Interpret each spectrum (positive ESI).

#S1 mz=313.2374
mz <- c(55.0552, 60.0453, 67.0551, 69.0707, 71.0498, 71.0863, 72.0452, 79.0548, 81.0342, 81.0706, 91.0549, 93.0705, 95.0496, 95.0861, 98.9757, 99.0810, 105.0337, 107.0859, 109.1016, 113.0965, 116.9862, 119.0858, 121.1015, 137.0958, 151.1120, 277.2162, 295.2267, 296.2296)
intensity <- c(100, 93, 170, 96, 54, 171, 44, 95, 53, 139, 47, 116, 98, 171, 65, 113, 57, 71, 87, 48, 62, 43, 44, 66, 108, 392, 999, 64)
ann <- c("C4H7+", NA, "C5H7+", "C5H9+", "C4H7O+", "C5H11+", NA, "C6H7+", "C5H5O+", "C6H9+", "C7H7+", "C7H9+", "C6H7O+", "C7H11+", NA, "C6H11O+", "C7H5O+", "C8H11+", "C8H13+", "C7H13O+", NA, "C9H11+", "C9H13+", "C9H13O+", "C10H15O+", "C18H29O2+ (2 H2O lost)", "C18H31O3+ (H2O lost)", NA)
-> Likely formula C18H32O4 ([M+H]+, ion C18H33O4+). CE 27.5.

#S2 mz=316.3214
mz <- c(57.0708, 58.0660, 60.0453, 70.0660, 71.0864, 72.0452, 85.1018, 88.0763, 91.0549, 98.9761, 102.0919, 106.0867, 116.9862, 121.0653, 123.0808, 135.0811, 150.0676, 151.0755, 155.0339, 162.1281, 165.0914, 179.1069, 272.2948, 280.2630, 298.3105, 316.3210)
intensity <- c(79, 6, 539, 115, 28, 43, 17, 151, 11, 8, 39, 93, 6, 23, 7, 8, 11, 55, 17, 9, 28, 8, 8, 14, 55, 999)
ann <- c("C4H9+", NA, NA, NA, "C5H11+", NA, NA, NA, NA, NA, NA, NA, NA, NA, NA, NA, NA, NA, NA, NA, NA, NA, NA, NA, "C19H40NO+ (H2O lost)", "C19H42NO2+ precursor")
-> Ion formula C19H42NO2+; adduct and structure open. CE 27.5.

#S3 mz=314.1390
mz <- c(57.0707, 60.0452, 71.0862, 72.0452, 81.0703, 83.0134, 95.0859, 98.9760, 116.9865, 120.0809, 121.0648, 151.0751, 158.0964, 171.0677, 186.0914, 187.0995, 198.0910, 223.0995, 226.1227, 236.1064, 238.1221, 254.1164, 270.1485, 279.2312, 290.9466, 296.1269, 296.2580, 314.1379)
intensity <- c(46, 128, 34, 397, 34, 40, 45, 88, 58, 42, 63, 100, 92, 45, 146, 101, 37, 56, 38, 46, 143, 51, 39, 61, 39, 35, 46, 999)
ann <- c("C4H9+", "C2H6NO+", "C5H11+", "C3H6NO+", "C6H9+", "C4H3O2+", "C7H11+", NA, NA, "C8H10N+", "C8H9O+", "C9H11O2+", "C11H12N+", "C11H9NO+•", "C12H12NO+", "C12H13NO+•", "C13H12NO+", "C15H13NO+•", "C15H16NO+ (C3H4O3 lost)", "C16H14NO+ (C2H6O3 lost)", "C16H16NO+ (C2H4O3 lost)", NA, "C17H20NO2+ (CO2 lost)", NA, NA, NA, NA, "C18H20NO4+ precursor")
-> Ion formula C18H20NO4+; adduct and structure open. CE 27.5.

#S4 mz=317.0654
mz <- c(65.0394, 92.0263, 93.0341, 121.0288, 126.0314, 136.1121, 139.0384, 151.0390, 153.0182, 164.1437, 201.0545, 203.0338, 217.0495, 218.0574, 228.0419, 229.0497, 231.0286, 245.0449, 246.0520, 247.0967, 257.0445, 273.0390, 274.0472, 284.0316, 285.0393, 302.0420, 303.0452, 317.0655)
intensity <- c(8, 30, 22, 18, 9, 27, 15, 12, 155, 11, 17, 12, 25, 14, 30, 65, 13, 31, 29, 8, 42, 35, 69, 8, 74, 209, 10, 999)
ann <- c(NA, "C6H4O+•", "C6H5O+", "C7H5O2+", NA, NA, "C7H7O3+", "C8H7O3+", "C7H5O4+", NA, "C12H9O3+", "C11H7O4+", "C12H9O4+", NA, "C13H8O4+•", "C13H9O4+ (C3H4O3 lost)", "C12H7O5+ (C4H6O2 lost)", "C13H9O5+ (C3H4O2 lost)", "C13H10O5+•", NA, "C14H9O5+ (C2H4O2 lost)", "C14H9O6+ (C2H4O lost)", "C14H10O6+•", NA, "C15H9O6+ (CH4O lost)", "C15H10O7+•", NA, "C16H13O7+ precursor")
-> Ion formula C16H13O7+; adduct and structure open. Likely class: Flavonoids. CE 27.5.

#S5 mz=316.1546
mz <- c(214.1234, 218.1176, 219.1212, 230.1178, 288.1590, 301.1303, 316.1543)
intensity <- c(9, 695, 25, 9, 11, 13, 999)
ann <- c(NA, "C13H16NO2+ (C5H6O2 lost)", NA, NA, NA, NA, "C18H22NO4+ precursor")
-> Ion formula C18H22NO4+; adduct and structure open. CE 27.5.

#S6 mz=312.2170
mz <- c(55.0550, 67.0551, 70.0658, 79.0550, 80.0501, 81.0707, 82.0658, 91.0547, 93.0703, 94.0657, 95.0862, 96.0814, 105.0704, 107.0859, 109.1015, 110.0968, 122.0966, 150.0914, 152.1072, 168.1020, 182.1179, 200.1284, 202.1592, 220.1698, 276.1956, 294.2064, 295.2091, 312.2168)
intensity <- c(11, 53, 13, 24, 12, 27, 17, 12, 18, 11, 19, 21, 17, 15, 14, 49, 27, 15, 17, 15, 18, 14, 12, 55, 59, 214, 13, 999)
ann <- c("C4H7+", "C5H7+", "C4H8N+", "C6H7+", "C5H6N+", "C6H9+", "C5H8N+", "C7H7+", "C7H9+", "C6H8N+", "C7H11+", "C6H10N+", "C8H9+", "C8H11+", "C8H13+", "C7H12N+", "C8H12N+", "C9H12NO+", "C9H14NO+", "C9H14NO2+", "C10H16NO2+", "C10H18NO3+", "C14H20N+", "C14H22NO+ (C3H8O3 lost)", "C17H26NO2+ (2 H2O lost)", "C17H28NO3+ (H2O lost)", NA, "C17H30NO4+ precursor")
-> Likely formula C17H29NO4 ([M+H]+, ion C17H30NO4+). CE 27.5.

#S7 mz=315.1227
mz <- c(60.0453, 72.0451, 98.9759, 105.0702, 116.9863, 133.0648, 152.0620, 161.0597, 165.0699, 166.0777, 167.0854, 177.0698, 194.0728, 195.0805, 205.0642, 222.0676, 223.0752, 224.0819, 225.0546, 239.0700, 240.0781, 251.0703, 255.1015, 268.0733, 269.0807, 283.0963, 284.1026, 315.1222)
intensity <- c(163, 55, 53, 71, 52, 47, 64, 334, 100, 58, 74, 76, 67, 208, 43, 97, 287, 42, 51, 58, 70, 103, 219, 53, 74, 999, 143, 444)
ann <- c(NA, NA, NA, "C8H9+", NA, "C9H9O+", NA, "C10H9O2+", "C13H9+", NA, "C13H11+", "C14H9+", NA, "C14H11O+", "C15H9O+", NA, "C15H11O2+ (C3H8O3 lost)", NA, "C14H9O3+ (C4H10O2 lost)", "C15H11O3+ (C3H8O2 lost)", NA, "C16H11O3+ (C2H8O2 lost)", "C16H15O3+ (C2H4O2 lost)", NA, "C16H13O4+ (C2H6O lost)", "C17H15O4+ (CH4O lost)", NA, "C18H19O5+ precursor")
-> Ion formula C18H19O5+; adduct and structure open. CE 27.5.

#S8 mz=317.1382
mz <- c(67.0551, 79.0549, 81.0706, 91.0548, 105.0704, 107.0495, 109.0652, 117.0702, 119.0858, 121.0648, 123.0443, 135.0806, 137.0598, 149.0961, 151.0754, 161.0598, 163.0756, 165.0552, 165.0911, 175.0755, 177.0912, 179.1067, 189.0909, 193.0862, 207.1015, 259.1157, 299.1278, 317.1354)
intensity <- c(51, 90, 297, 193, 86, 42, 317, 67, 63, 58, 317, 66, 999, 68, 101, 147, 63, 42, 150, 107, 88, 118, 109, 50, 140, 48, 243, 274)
ann <- c("C5H7+", "C6H7+", "C6H9+", "C7H7+", "C8H9+", "C7H7O+", "C7H9O+", "C9H9+", "C9H11+", "C8H9O+", "C7H7O2+", "C9H11O+", "C8H9O2+", "C10H13O+", "C9H11O2+", "C10H9O2+", "C10H11O2+", "C9H9O3+", "C10H13O2+", "C11H11O2+", "C11H13O2+", "C11H15O2+", "C12H13O2+", "C11H13O3+", "C12H15O3+", NA, "C18H19O4+ (H2O lost)", "C18H21O5+ precursor")
-> Ion formula C18H21O5+; adduct and structure open. CE 27.5.

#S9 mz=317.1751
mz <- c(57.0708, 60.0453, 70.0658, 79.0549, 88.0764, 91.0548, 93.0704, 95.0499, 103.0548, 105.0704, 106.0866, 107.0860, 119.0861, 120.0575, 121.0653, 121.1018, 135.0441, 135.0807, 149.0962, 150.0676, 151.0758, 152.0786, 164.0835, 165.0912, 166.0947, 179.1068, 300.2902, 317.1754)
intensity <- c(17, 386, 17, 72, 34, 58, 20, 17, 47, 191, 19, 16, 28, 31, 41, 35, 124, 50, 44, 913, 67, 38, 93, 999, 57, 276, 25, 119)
ann <- c(NA, NA, NA, "C6H7+", NA, "C7H7+", NA, NA, "C8H7+", "C8H9+", NA, NA, NA, NA, "C8H9O+", NA, "C8H7O2+", "C9H11O+", "C10H13O+", "C9H10O2+•", "C9H11O2+", NA, NA, "C10H13O2+", NA, "C11H15O2+", NA, "C19H25O4+ precursor")
-> Likely formula C19H24O4 ([M+H]+, ion C19H25O4+). Likely class: Stilbenes. CE 27.5.

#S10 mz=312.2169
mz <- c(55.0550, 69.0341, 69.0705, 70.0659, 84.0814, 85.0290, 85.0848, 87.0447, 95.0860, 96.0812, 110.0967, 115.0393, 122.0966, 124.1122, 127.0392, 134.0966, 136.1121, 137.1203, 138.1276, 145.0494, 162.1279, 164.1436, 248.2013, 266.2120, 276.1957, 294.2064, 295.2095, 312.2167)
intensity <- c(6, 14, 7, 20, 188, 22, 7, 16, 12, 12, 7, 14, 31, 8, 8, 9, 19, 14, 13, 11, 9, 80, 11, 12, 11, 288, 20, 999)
ann <- c(NA, "C4H5O+", NA, "C4H8N+", "C5H10N+", "C4H5O2+", NA, "C4H7O2+", "C7H11+", "C6H10N+", NA, "C5H7O3+", "C8H12N+", NA, NA, NA, "C9H14N+", NA, "C9H16N+", NA, NA, "C11H18N+", NA, "C16H28NO2+ (CH2O2 lost)", NA, "C17H28NO3+ (H2O lost)", NA, "C17H30NO4+ precursor")
-> Likely formula C17H29NO4 ([M+H]+, ion C17H30NO4+). CE 27.5.

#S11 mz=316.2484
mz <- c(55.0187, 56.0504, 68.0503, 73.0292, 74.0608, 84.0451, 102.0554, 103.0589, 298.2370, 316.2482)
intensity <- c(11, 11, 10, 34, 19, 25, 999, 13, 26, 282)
ann <- c(NA, NA, NA, NA, NA, NA, "C4H8NO2+", NA, NA, "C17H34NO4+ precursor")
-> Ion formula C17H34NO4+; adduct and structure open. CE 27.5.

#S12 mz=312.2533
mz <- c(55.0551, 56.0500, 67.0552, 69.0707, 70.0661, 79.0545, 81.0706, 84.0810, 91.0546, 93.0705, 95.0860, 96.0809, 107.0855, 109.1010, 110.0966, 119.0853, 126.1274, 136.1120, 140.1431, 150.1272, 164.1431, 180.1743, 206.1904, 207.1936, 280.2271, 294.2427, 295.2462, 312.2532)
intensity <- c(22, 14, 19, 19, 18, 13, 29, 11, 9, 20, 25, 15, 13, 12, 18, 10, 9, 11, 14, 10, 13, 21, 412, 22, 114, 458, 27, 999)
ann <- c("C4H7+", NA, "C5H7+", "C5H9+", NA, NA, "C6H9+", NA, NA, "C7H9+", "C7H11+", NA, NA, NA, NA, NA, NA, NA, NA, NA, NA, "C12H22N+", "C14H24N+", NA, "C17H30NO2+ (CH4O lost)", "C18H32NO2+ (H2O lost)", NA, "C18H34NO3+ precursor")
-> Likely formula C18H33NO3 ([M+H]+, ion C18H34NO3+). CE 27.5.

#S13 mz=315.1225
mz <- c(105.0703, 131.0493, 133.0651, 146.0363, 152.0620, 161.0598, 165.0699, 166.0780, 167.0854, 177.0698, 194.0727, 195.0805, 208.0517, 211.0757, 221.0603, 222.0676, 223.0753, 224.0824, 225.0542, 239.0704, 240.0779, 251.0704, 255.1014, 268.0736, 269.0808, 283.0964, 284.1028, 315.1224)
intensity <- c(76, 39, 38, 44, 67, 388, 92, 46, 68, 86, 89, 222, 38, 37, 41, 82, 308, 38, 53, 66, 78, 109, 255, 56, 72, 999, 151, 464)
ann <- c("C8H9+", NA, NA, NA, NA, "C10H9O2+", "C13H9+", NA, "C13H11+", "C14H9+", NA, "C14H11O+", NA, NA, "C15H9O2+ (C3H10O3 lost)", NA, "C15H11O2+ (C3H8O3 lost)", NA, "C14H9O3+ (C4H10O2 lost)", "C15H11O3+ (C3H8O2 lost)", NA, "C16H11O3+ (C2H8O2 lost)", "C16H15O3+ (C2H4O2 lost)", NA, "C16H13O4+ (C2H6O lost)", "C17H15O4+ (CH4O lost)", NA, "C18H19O5+ precursor")
-> Ion formula C18H19O5+; adduct and structure open. CE 27.5.

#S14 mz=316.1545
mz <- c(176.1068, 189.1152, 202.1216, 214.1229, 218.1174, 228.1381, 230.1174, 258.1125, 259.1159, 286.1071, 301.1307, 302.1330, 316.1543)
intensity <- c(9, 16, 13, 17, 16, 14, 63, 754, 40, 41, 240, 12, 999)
ann <- c(NA, NA, NA, NA, NA, NA, "C14H16NO2+ (C4H6O2 lost)", "C15H16NO3+ (C3H6O lost)", NA, "C16H16NO4+ (C2H6 lost)", "C17H19NO4+•", NA, "C18H22NO4+ precursor")
-> Likely formula C18H21NO4 ([M+H]+, ion C18H22NO4+). CE 27.5.

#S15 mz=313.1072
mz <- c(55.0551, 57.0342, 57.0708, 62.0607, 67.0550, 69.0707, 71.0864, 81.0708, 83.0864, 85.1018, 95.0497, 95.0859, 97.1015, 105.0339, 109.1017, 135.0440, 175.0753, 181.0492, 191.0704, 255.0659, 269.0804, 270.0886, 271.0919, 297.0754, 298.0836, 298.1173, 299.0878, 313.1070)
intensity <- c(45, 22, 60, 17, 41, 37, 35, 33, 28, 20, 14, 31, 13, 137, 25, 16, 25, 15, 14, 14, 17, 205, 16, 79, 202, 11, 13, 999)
ann <- c("C4H7+", "C3H5O+", "C4H9+", NA, "C5H7+", "C5H9+", NA, "C6H9+", "C6H11+", NA, "C6H7O+", "C7H11+", NA, "C7H5O+", NA, "C8H7O2+", "C11H11O2+", "C9H9O4+", "C11H11O3+", "C15H11O4+ (C3H6O lost)", "C16H13O4+ (C2H4O lost)", "C16H14O4+•", NA, "C17H13O5+ (CH4 lost)", "C17H14O5+•", NA, NA, "C18H17O5+ precursor")
-> Likely formula C18H16O5 ([M+H]+, ion C18H17O5+). CE 27.5.

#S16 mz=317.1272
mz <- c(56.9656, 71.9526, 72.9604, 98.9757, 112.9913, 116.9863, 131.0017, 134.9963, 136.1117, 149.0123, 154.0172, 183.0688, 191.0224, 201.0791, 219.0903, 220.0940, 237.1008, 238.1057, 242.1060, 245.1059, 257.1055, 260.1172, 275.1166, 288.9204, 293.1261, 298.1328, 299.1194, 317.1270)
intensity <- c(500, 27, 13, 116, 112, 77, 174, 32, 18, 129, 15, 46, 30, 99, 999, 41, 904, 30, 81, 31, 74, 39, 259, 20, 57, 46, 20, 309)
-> Unknown. CE 27.5.

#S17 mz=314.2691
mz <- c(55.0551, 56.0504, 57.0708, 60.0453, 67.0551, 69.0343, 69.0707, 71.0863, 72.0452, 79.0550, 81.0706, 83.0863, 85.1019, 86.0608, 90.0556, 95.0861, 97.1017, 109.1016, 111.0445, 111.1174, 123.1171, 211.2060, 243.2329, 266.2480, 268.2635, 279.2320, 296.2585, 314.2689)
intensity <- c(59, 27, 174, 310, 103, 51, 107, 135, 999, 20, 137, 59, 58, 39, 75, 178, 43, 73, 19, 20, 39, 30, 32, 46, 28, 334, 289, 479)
ann <- c("C4H7+", NA, "C4H9+", "C2H6NO+", "C5H7+", "C4H5O+", "C5H9+", "C5H11+", "C3H6NO+", NA, "C6H9+", "C6H11+", "C6H13+", NA, "C3H8NO2+", "C7H11+", "C7H13+", "C8H13+", NA, NA, NA, NA, NA, "C17H32NO+ (CH4O2 lost)", NA, "C18H31O2+ (H2O + NH3 lost)", "C18H34NO2+ (H2O lost)", "C18H36NO3+ precursor")
-> Ion formula C18H36NO3+; adduct and structure open. CE 27.5.

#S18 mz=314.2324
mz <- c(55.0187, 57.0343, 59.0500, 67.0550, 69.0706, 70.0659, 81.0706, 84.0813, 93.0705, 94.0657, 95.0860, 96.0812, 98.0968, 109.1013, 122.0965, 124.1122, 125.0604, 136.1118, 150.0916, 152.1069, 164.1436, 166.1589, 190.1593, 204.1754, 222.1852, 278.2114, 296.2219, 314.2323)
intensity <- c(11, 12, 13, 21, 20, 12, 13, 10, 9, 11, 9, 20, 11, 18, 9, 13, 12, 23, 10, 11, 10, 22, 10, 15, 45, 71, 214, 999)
ann <- c("C3H3O+", "C3H5O+", "C3H7O+", "C5H7+", "C5H9+", "C4H8N+", "C6H9+", "C5H10N+", "C7H9+", "C6H8N+", "C7H11+", "C6H10N+", "C6H12N+", "C8H13+", "C8H12N+", "C8H14N+", "C7H9O2+", "C9H14N+", "C9H12NO+", "C9H14NO+", "C11H18N+", "C11H20N+", NA, "C14H22N+", "C14H24NO+ (C3H8O3 lost)", "C17H28NO2+ (2 H2O lost)", "C17H30NO3+ (H2O lost)", "C17H32NO4+ precursor")
-> Ion formula C17H32NO4+; adduct and structure open. CE 27.5.

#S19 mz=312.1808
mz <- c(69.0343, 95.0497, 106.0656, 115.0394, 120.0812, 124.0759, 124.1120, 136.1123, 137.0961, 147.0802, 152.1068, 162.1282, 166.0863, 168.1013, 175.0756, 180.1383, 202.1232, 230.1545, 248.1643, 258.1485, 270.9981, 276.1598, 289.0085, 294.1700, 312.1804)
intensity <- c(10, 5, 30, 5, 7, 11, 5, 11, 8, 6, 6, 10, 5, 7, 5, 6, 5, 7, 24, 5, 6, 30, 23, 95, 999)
ann <- c("C4H5O+", "C6H7O+", "C7H8N+", "C5H7O3+", "C8H10N+", "C7H10NO+", "C8H14N+", "C9H14N+", "C9H13O+", "C10H11O+", "C9H14NO+", "C11H16N+", "C9H12NO2+", "C9H14NO2+", NA, "C11H18NO+", "C13H16NO+", "C15H20NO+ (CH6O4 lost)", "C15H22NO2+ (CH2O2 + H2O lost)", "C16H20NO2+ (3 H2O lost)", NA, "C16H22NO3+ (2 H2O lost)", NA, "C16H24NO4+ (H2O lost)", "C16H26NO5+ precursor")
-> Ion formula C16H26NO5+; adduct and structure open. CE 27.5.

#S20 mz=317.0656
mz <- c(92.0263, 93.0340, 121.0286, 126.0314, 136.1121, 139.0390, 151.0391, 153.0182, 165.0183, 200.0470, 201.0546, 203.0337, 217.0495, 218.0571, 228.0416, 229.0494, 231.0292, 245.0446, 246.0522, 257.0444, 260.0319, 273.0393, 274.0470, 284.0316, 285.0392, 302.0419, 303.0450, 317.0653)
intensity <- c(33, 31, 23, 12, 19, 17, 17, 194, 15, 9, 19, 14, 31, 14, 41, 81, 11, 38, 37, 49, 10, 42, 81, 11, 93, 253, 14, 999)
ann <- c("C6H4O+•", "C6H5O+", "C7H5O2+", NA, NA, "C7H7O3+", "C8H7O3+", "C7H5O4+", "C8H5O4+", NA, "C12H9O3+", "C11H7O4+", "C12H9O4+", NA, "C13H8O4+•", "C13H9O4+ (C3H4O3 lost)", "C12H7O5+ (C4H6O2 lost)", "C13H9O5+ (C3H4O2 lost)", "C13H10O5+•", "C14H9O5+ (C2H4O2 lost)", NA, "C14H9O6+ (C2H4O lost)", "C14H10O6+•", NA, "C15H9O6+ (CH4O lost)", "C15H10O7+•", NA, "C16H13O7+ precursor")
-> Ion formula C16H13O7+; adduct and structure open. Likely class: Flavonoids. CE 27.5.

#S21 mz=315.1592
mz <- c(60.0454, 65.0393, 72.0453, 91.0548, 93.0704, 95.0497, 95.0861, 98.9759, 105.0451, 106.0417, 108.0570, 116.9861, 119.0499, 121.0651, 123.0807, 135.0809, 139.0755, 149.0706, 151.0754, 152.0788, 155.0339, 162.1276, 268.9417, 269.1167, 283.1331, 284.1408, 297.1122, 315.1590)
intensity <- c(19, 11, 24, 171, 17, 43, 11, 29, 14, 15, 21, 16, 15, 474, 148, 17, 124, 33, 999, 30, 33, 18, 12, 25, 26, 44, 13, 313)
ann <- c(NA, NA, NA, "C7H7+", NA, "C6H7O+", NA, NA, NA, NA, NA, NA, NA, "C8H9O+", "C8H11O+", NA, "C8H11O2+", NA, "C9H11O2+", NA, NA, NA, NA, NA, NA, NA, NA, "C19H23O4+ precursor")
-> Ion formula C19H23O4+; adduct and structure open. CE 27.5.

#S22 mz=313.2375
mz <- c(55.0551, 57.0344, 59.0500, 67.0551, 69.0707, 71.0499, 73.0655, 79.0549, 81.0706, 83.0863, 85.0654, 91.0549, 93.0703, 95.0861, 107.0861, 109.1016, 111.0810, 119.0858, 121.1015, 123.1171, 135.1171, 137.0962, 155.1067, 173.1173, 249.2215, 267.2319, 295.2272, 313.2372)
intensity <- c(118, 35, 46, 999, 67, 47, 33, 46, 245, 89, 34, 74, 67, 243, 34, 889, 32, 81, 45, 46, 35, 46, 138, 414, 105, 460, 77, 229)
ann <- c("C4H7+", NA, "C3H7O+", "C5H7+", "C5H9+", "C4H7O+", NA, "C6H7+", "C6H9+", "C6H11+", NA, "C7H7+", "C7H9+", "C7H11+", NA, "C8H13+", NA, "C9H11+", "C9H13+", "C9H15+", NA, "C9H13O+", "C9H15O2+", "C9H17O3+", "C17H29O+ (CH2O2 + H2O lost)", "C17H31O2+ (CH2O2 lost)", "C18H31O3+ (H2O lost)", "C18H33O4+ precursor")
-> Ion formula C18H33O4+; adduct and structure open. CE 27.5.

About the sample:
Organism listed for the study: Stemona japonica
Mass spectrometer: Q Exactive
Project: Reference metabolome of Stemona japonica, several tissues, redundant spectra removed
